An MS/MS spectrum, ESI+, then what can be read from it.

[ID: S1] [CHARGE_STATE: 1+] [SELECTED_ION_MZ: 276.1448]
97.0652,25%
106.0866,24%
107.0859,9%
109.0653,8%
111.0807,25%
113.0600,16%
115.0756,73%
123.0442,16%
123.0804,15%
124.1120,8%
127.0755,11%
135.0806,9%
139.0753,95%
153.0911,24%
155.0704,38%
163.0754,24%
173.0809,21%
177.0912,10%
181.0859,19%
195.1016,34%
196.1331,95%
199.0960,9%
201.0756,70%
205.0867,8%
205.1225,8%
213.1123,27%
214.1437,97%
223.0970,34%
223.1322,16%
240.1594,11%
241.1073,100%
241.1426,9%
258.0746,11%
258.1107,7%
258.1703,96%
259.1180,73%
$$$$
Composition C12H22NO6+; not identified further. Estimated probability 0.99. It comes off at 212 s.
Peaks:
  m/z 97.0652 C6H9O+
  m/z 107.0859 C8H11+
  m/z 109.0653 C7H9O+
  m/z 111.0807 C7H11O+
  m/z 113.0600 C6H9O2+
  m/z 115.0756 C6H11O2+
  m/z 123.0442 C7H7O2+
  m/z 123.0804 C8H11O+
  m/z 127.0755 C7H11O2+
  m/z 135.0806 C9H11O+
  m/z 139.0753 C8H11O2+
  m/z 153.0911 C9H13O2+
  m/z 155.0704 C8H11O3+
  m/z 163.0754 C10H11O2+
  m/z 173.0809 C8H13O4+
  m/z 177.0912 C11H13O2+
  m/z 181.0859 C10H13O3+
  m/z 195.1016 C11H15O3+
  m/z 196.1331 C11H18NO2+
  m/z 199.0960 C10H15O4+
  m/z 201.0756 C9H13O5+
  m/z 205.0867 C12H13O3+
  m/z 213.1123 C11H17O4+
  m/z 214.1437 C11H20NO3+
  m/z 223.0970 C12H15O4+
  m/z 241.1073 C12H17O5+
  m/z 259.1180 C12H19O6+

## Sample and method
Source given for the study: Cyanobacteria
Acquired on: Q Exactive
Study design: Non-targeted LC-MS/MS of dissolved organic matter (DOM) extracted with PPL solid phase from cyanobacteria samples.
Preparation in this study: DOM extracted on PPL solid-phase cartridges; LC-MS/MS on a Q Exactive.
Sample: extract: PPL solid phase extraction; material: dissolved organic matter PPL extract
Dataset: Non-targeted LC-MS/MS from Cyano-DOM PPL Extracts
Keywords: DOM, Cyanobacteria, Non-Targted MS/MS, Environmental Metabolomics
